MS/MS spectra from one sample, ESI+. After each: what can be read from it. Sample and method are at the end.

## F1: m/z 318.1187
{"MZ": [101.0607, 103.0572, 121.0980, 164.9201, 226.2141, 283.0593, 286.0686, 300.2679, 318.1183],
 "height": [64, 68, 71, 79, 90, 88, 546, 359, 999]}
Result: Unknown. Retention 453 s.

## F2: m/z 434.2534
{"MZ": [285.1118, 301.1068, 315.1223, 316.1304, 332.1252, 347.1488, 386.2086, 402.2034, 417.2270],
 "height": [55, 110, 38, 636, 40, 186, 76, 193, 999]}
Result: [M+NH4]+, C24H32O6, COc1cc2c(c(OC)c1OC)-c1c(cc(OC)c(OC)c1OC)CC(C)C(C)C2, schisandrin A [level 2]. Belongs to Phenylpropanoids and polyketides > Tannins. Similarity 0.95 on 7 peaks. Retention 505 s.
Annotated peaks: 417.2270 C24H33O6+ loss of NH3; 402.2034 C23H30O6+•; 347.1488 C19H23O6+ loss of C5H13N; 316.1304 C18H20O5+•

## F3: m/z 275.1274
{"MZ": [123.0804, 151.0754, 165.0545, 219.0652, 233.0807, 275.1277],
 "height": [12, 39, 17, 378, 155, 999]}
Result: Ion formula C16H19O4+; adduct and structure open. Retention 454 s.
Annotated peaks: 275.1277 C16H19O4+ (precursor); 233.0807 C13H13O4+ loss of C3H6; 219.0652 C12H11O4+ loss of C4H8; 165.0545 C9H9O3+; 151.0754 C9H11O2+

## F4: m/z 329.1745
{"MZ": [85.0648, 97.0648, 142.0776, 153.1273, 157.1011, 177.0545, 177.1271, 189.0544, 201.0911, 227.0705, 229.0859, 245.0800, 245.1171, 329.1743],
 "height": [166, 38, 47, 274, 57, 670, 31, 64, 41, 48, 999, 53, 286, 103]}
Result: Ion formula C20H25O4+; adduct and structure open. Likely class: Coumarins and derivatives. Retention 489 s.
Annotated peaks: 329.1743 C20H25O4+ (precursor); 245.1171 C15H17O3+ loss of C5H8O; 245.0800 C14H13O4+ loss of C6H12; 229.0859 C14H13O3+; 227.0705 C14H11O3+; 201.0911 C13H13O2+; 189.0544 C11H9O3+; 177.0545 C10H9O3+; 157.1011 C12H13+; 153.1273 C10H17O+; 85.0648 C5H9O+

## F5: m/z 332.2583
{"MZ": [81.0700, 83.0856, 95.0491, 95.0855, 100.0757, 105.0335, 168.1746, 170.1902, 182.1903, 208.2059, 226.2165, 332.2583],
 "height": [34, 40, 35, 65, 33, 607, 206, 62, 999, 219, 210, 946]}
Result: Ion formula C21H34NO2+; adduct and structure open. Retention 501 s.
Annotated peaks: 332.2583 C21H34NO2+ (precursor); 226.2165 C14H28NO+; 208.2059 C14H26N+; 182.1903 C12H24N+; 170.1902 C11H24N+; 168.1746 C11H22N+; 105.0335 C7H5O+; 95.0855 C7H11+

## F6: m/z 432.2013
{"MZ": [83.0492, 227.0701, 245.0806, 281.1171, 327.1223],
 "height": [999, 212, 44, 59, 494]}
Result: Ion formula C23H30NO7+; adduct and structure open. Likely class: Coumarins and derivatives. Retention 446 s.
Annotated peaks: 327.1223 C19H19O5+; 281.1171 C18H17O3+; 245.0806 C14H13O4+; 227.0701 C14H11O3+; 83.0492 C5H7O+

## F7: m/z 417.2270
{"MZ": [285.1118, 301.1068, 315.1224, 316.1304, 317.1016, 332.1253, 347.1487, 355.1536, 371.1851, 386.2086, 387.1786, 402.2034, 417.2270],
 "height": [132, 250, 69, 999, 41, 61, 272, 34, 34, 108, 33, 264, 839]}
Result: C24H32O6, seen as [M+H]+. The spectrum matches schisandrin A, COc1cc2c(c(OC)c1OC)-c1c(cc(OC)c(OC)c1OC)CC(C)C(C)C2 (MSI level 2). Belongs to Tannins. Possibly an in-source product of F2. Retention 505 s.
Annotated peaks: 417.2270 C24H33O6+ (precursor); 402.2034 C23H30O6+•; 387.1786 C22H27O6+ loss of C2H6; 386.2086 C23H30O5+•; 371.1851 C22H27O5+ loss of C2H6O; 355.1536 C21H23O5+ loss of C3H10O; 347.1487 C19H23O6+ loss of C5H10; 317.1016 C17H17O6+; 316.1304 C18H20O5+•; 315.1224 C18H19O5+; 301.1068 C17H17O5+; 285.1118 C17H17O4+

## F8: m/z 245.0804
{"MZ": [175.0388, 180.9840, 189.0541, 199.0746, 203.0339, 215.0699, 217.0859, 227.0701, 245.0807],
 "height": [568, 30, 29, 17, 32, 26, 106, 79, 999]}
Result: Ion formula C14H13O4+; adduct and structure open. Likely class: Coumarins and derivatives. Retention 461 s.
Annotated peaks: 245.0807 C14H13O4+ (precursor); 227.0701 C14H11O3+ loss of H2O; 217.0859 C13H13O3+ loss of CO; 215.0699 C13H11O3+ loss of CH2O; 203.0339 C11H7O4+ loss of C3H6; 189.0541 C11H9O3+ loss of C3H4O; 175.0388 C10H7O3+ loss of C4H6O

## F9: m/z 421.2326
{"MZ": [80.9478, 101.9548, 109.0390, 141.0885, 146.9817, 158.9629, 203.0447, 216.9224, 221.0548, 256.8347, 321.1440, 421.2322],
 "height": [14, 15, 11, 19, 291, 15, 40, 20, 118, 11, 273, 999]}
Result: C18H39NaO7P+; most likely C18H39O7P as [M+Na]+. No structure assigned. Likely class: Organic phosphoric acids and derivatives. Retention 488 s.
Structure candidates for C18H39O7P [M+Na]+, most likely first: Tri(butoxyethyl)phosphate, CCCCOCCOP(=O)(OCCOCCCC)OCCOCCCC 0.17; not listed 0.83
Annotated peaks: 421.2322 C18H39NaO7P+ (precursor); 321.1440 C12H27NaO6P+; 221.0548 C6H15NaO5P+; 203.0447 C6H13NaO4P+; 146.9817 C2H5NaO4P+; 141.0885 C6H14NaO2+

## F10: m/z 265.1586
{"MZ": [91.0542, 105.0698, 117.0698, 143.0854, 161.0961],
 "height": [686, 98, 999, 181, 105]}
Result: Ion formula C19H21O+; adduct and structure open. Retention 502 s.
Structure candidates, most likely first: DAH-3-Keto-4-en, O=C(C=CCCc1ccccc1)CCc1ccccc1 as [M+H]+ 0.17; 5-hydroxy-1,7-diphenylheptan-3-one, O=C(CCc1ccccc1)CC(O)CCc1ccccc1 as [M+H-H2O]+ 0.03; not listed 0.80
Annotated peaks: 161.0961 C11H13O+; 143.0854 C11H11+; 117.0698 C9H9+; 105.0698 C8H9+; 91.0542 C7H7+

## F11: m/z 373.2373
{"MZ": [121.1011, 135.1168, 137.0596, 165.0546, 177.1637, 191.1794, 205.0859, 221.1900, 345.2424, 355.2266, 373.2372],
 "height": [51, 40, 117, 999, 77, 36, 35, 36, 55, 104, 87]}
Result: LL-Z1272.Episilon, C23H32O4, [M+H]+, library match (level 2). SMILES CC(=CCc1c(O)cc(C)c(C=O)c1O)CCC1(C)C(C)CCC(=O)C1C. Class: Organic oxygen compounds / Organooxygen compounds. Retention 500 s.
Annotated peaks: 373.2372 C23H33O4+ (precursor); 355.2266 C23H31O3+ loss of H2O; 345.2424 C22H33O3+ loss of CO; 221.1900 C15H25O+ from *CC=C(C)CCC1(C)C(C)CCC(=O)C1C; 205.0859 C12H13O3+ from *C(C)=CCc1c(O)cc(C)c(C=O)c1O; 191.1794 C14H23+; 177.1637 C13H21+; 165.0546 C9H9O3+ from *Cc1c(O)cc(C)c(C=O)c1O; 137.0596 C8H9O2+; 135.1168 C10H15+; 121.1011 C9H13+

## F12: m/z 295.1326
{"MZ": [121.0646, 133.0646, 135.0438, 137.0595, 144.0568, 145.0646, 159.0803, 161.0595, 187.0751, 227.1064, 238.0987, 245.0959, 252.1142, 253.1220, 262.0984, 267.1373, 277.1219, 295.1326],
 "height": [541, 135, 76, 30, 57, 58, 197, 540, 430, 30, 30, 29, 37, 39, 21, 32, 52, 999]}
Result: 1,5-bis(4-methoxyphenyl)penta-1,4-dien-3-one, C19H18O3, [M+H]+, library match (level 2). SMILES COc1ccc(C=CC(=O)C=Cc2ccc(OC)cc2)cc1. Retention 458 s.
Annotated peaks: 295.1326 C19H19O3+ (precursor); 277.1219 C19H17O2+ loss of H2O; 267.1373 C18H19O2+ loss of CO; 253.1220 C17H17O2+ loss of C2H2O; 245.0959 C18H13O+ loss of CH6O2; 227.1064 C15H15O2+ loss of C4H4O; 187.0751 C12H11O2+ from *C=CC(=O)C=Cc1ccc(OC)cc1; 161.0595 C10H9O2+ from *C(=O)C=Cc1ccc(OC)cc1; 159.0803 C11H11O+; 145.0646 C10H9O+; 144.0568 C10H8O+•; 137.0595 C8H9O2+; 135.0438 C8H7O2+; 133.0646 C9H9O+ from *C=Cc1ccc(OC)cc1; 121.0646 C8H9O+

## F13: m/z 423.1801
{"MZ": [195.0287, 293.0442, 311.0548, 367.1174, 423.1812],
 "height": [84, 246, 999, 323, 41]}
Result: C25H26O6, seen as [M+H]+. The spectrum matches 8-prenylluteone, CC(C)=CCc1c(O)c(CC=C(C)C)c2occ(-c3ccc(O)cc3O)c(=O)c2c1O (MSI level 2). Class: Phenylpropanoids and polyketides / Isoflavonoids. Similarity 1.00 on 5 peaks. Retention 490 s.
Annotated peaks: 423.1812 C25H27O6+ (precursor); 367.1174 C21H19O6+ loss of C4H8; 311.0548 C17H11O6+; 293.0442 C17H9O5+; 195.0287 C9H7O5+

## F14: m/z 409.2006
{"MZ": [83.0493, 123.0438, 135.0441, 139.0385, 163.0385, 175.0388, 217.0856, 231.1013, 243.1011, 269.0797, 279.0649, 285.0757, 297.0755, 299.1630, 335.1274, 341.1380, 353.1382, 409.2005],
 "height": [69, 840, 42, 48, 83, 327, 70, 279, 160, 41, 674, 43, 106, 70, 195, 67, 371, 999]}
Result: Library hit: 3-(2,4-dihydroxyphenyl)-7-hydroxy-6,8-bis(3-methylbut-2-enyl)-2,3-dihydrochromen-4-one; C25H28O5; [M+H]+; CC(C)=CCc1cc2c(c(CC=C(C)C)c1O)OCC(c1ccc(O)cc1O)C2=O. Belongs to Phenylpropanoids and polyketides > Isoflavonoids. Retention 457 s.
Annotated peaks: 409.2005 C25H29O5+ (precursor); 353.1382 C21H21O5+ loss of C4H8; 341.1380 C20H21O5+ loss of C5H8; 335.1274 C21H19O4+ loss of C4H10O; 299.1630 C19H23O3+ from *C1COc2c(cc(CC=C(C)C)c(O)c2CC=C(C)C)C1=O; 297.0755 C17H13O5+; 285.0757 C16H13O5+; 279.0649 C17H11O4+; 269.0797 C16H13O4+; 243.1011 C15H15O3+; 231.1013 C14H15O3+; 217.0856 C13H13O3+; 175.0388 C10H7O3+; 163.0385 C9H7O3+; 139.0385 C7H7O3+; 135.0441 C8H7O2+; 123.0438 C7H7O2+

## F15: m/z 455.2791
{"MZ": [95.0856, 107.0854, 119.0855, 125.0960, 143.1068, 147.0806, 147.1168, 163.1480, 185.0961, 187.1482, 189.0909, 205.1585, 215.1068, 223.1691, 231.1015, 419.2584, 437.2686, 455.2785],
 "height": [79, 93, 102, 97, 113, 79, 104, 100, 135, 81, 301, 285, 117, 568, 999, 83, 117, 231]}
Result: Ion formula C28H39O5+; adduct and structure open. Retention 486 s.
Annotated peaks: 455.2785 C28H39O5+ (precursor); 437.2686 C28H37O4+ loss of H2O; 419.2584 C28H35O3+ loss of 2 H2O; 231.1015 C14H15O3+; 223.1691 C14H23O2+; 215.1068 C14H15O2+; 205.1585 C14H21O+; 189.0909 C12H13O2+; 187.1482 C14H19+; 185.0961 C13H13O+; 163.1480 C12H19+; 147.1168 C11H15+; 147.0806 C10H11O+; 143.1068 C8H15O2+; 125.0960 C8H13O+; 119.0855 C9H11+; 107.0854 C8H11+; 95.0856 C7H11+

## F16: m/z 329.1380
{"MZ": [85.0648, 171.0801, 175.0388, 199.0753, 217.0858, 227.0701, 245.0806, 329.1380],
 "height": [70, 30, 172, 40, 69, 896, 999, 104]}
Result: Ion formula C19H21O5+; adduct and structure open. Likely class: Coumarins and derivatives. Retention 464 s.
Annotated peaks: 329.1380 C19H21O5+ (precursor); 245.0806 C14H13O4+ loss of C5H8O; 227.0701 C14H11O3+; 217.0858 C13H13O3+; 175.0388 C10H7O3+; 85.0648 C5H9O+

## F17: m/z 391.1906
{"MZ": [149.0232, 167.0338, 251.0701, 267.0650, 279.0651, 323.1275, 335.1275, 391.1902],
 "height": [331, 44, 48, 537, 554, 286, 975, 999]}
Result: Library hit: Erysubin F; C25H26O4; [M+H]+; CC(C)=CCc1cc(-c2coc3c(CC=C(C)C)c(O)ccc3c2=O)ccc1O. (Isoflavonoids). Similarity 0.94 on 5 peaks. Retention 493 s.
Annotated peaks: 391.1902 C25H27O4+ (precursor); 335.1275 C21H19O4+ loss of C4H8; 323.1275 C20H19O4+ loss of C5H8; 279.0651 C17H11O4+; 267.0650 C16H11O4+; 251.0701 C16H11O3+; 149.0232 C8H5O3+

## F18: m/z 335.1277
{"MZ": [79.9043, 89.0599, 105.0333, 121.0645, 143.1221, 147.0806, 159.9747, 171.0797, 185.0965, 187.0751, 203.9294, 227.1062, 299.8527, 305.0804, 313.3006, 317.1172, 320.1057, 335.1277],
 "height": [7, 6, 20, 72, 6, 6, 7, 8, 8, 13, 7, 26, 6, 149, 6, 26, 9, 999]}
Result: Ion formula C21H19O4+; adduct and structure open. Retention 476 s.
Annotated peaks: 335.1277 C21H19O4+ (precursor); 317.1172 C21H17O3+ loss of H2O; 305.0804 C19H13O4+ loss of C2H6; 227.1062 C15H15O2+; 187.0751 C12H11O2+; 185.0965 C13H13O+; 171.0797 C12H11O+; 147.0806 C10H11O+; 121.0645 C8H9O+; 105.0333 C7H5O+

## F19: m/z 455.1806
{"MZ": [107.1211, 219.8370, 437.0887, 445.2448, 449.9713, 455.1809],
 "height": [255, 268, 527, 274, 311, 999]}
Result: No confident match or formula. Retention 507 s.

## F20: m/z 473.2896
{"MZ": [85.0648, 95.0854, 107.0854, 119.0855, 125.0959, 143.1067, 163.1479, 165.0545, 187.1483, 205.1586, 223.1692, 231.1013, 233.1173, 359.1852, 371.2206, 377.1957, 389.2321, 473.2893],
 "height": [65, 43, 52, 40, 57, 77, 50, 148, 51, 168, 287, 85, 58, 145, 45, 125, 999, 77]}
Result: Ion formula C28H41O6+; adduct and structure open. Retention 487 s.
Annotated peaks: 473.2893 C28H41O6+ (precursor); 389.2321 C23H33O5+ loss of C5H8O; 377.1957 C21H29O6+ loss of C7H12; 371.2206 C23H31O4+; 359.1852 C21H27O5+; 233.1173 C14H17O3+; 231.1013 C14H15O3+; 223.1692 C14H23O2+; 205.1586 C14H21O+; 187.1483 C14H19+; 165.0545 C9H9O3+; 163.1479 C12H19+; 143.1067 C8H15O2+; 125.0959 C8H13O+; 107.0854 C8H11+; 95.0854 C7H11+; 85.0648 C5H9O+

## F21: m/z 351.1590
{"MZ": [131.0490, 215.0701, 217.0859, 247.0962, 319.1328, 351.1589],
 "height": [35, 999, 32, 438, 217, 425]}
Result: Ion formula C22H23O4+; adduct and structure open. Retention 451 s.
Annotated peaks: 351.1589 C22H23O4+ (precursor); 319.1328 C21H19O3+ loss of CH4O; 247.0962 C14H15O4+; 215.0701 C13H11O3+

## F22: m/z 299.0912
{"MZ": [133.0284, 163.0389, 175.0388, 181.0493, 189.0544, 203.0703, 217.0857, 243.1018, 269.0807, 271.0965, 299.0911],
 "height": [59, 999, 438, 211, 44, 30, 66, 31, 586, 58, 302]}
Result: Ion formula C17H15O5+; adduct and structure open. May be an in-source fragment. Retention 469 s.
Annotated peaks: 299.0911 C17H15O5+ (precursor); 271.0965 C16H15O4+ loss of CO; 269.0807 C16H13O4+ loss of CH2O; 217.0857 C13H13O3+ loss of C4H2O2; 189.0544 C11H9O3+; 181.0493 C9H9O4+; 175.0388 C10H7O3+; 163.0389 C9H7O3+; 133.0284 C8H5O2+

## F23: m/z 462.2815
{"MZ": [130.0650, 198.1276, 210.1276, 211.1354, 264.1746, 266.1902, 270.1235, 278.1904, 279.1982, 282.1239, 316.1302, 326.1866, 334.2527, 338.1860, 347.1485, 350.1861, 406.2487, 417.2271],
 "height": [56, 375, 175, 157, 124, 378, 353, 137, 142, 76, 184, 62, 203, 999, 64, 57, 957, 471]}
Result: Not annotated. Retention 509 s.

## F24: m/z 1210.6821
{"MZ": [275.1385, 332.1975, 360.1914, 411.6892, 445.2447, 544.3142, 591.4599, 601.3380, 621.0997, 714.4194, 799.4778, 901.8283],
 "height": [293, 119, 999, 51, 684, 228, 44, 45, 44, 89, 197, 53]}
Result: Not annotated. Retention 441 s.

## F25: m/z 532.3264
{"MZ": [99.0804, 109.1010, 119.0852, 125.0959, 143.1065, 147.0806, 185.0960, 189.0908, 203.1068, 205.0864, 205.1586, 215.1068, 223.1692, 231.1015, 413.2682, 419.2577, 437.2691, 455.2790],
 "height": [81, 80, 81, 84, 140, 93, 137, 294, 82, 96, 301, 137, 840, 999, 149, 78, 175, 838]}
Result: C30H46NO7+; most likely C30H42O7 as [M+NH4]+. No structure assigned. Retention 486 s.
Structure candidates for C30H42O7 [M+NH4]+, most likely first: Stemphone C, CC=C(C)C(OC(C)=O)C(C)C1=CC(=O)C2=C(OC3(C)CCC4OC(C(C)(C)O)CCC4(C)C3C2)C1=O 0.43; Anhydrocochlioquinone A, CCC(C)C(OC(C)=O)C(C)C1=CC(=O)C2=C(OC3C(=C2)C2(C)CCC(C(C)(C)O)OC2CC3C)C1=O 0.06; not listed 0.51
Annotated peaks: 455.2790 C28H39O5+ loss of C2H7NO2; 437.2691 C28H37O4+ loss of C2H9NO3; 419.2577 C28H35O3+; 413.2682 C26H37O4+; 231.1015 C14H15O3+; 223.1692 C14H23O2+; 215.1068 C14H15O2+; 205.1586 C14H21O+; 205.0864 C12H13O3+; 203.1068 C13H15O2+; 189.0908 C12H13O2+; 185.0960 C13H13O+; 147.0806 C10H11O+; 143.1065 C8H15O2+; 125.0959 C8H13O+; 119.0852 C9H11+; 109.1010 C8H13+; 99.0804 C6H11O+

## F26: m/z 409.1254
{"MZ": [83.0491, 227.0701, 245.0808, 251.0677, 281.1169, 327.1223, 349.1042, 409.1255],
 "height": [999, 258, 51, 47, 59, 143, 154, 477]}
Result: Ion formula C21H22NaO7+; adduct and structure open. Likely class: Coumarins and derivatives. Retention 446 s.
Annotated peaks: 409.1255 C21H22NaO7+ (precursor); 349.1042 C19H18NaO5+ loss of C2H4O2; 327.1223 C19H19O5+ loss of C2H3NaO2; 281.1169 C18H17O3+; 251.0677 C14H12NaO3+; 245.0808 C14H13O4+; 227.0701 C14H11O3+; 83.0491 C5H7O+

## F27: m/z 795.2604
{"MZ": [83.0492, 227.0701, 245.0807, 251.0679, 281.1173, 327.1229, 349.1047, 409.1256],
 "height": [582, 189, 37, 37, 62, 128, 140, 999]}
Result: Ion formula C42H44NaO14+; adduct and structure open. Likely class: Coumarins and derivatives. Retention 447 s.
Annotated peaks: 409.1256 C21H22NaO7+; 349.1047 C19H18NaO5+; 327.1229 C19H19O5+; 281.1173 C18H17O3+; 227.0701 C14H11O3+; 83.0492 C5H7O+

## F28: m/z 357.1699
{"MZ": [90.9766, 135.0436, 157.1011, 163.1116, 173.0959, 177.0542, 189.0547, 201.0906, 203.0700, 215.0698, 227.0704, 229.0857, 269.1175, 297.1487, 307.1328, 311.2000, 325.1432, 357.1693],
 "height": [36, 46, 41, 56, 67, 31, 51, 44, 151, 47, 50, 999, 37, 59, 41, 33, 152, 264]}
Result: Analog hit: a known compound | C=CC(C)(CC1CC(C)C(=O)O1)c1c(O)c2c(C)cccc2oc1=O | [M+H]+ | delta +14.0157 | +CH2. 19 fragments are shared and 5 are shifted. So [M+H]+ of C21H24O5. Treat the relationship as a lead only. Retention 479 s.
Annotated peaks: 357.1693 C21H25O5+ (precursor); 325.1432 C20H21O4+ loss of CH4O; 297.1487 C19H21O3+ loss of C2H4O2; 269.1175 C17H17O3+ loss of C4H8O2; 229.0857 C14H13O3+; 227.0704 C14H11O3+; 215.0698 C13H11O3+; 203.0700 C12H11O3+; 201.0906 C13H13O2+; 189.0547 C11H9O3+; 177.0542 C10H9O3+; 173.0959 C12H13O+; 163.1116 C11H15O+; 157.1011 C12H13+; 135.0436 C8H7O2+

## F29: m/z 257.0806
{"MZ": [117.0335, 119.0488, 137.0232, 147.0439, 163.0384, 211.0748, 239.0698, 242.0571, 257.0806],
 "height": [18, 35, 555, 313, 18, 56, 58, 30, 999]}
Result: Neutral formula C15H12O4 ([M+H]+); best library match isoliquiritigenin, SMILES O=C(C=Cc1ccc(O)cc1)c1ccc(O)cc1O. The spectrum does not separate it from Liquiritigenin (O=C1CC(c2ccc(O)cc2)Oc2cc(O)ccc21). Compound class: Linear 1,3-diarylpropanoids. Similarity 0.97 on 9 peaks. Retention 497 s.
Annotated peaks: 257.0806 C15H13O4+ (precursor); 239.0698 C15H11O3+ loss of H2O; 211.0748 C14H11O2+ loss of CH2O2; 163.0384 C9H7O3+ loss of C6H6O; 147.0439 C9H7O2+; 137.0232 C7H5O3+; 119.0488 C8H7O+; 117.0335 C8H5O+

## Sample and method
Acquired on: Q Exactive
Treatment: post-column ammonium acetate
Material: NIH natural product standard mixture
Study: IIN - NIH Natural Products Post-Column Salt-Addition
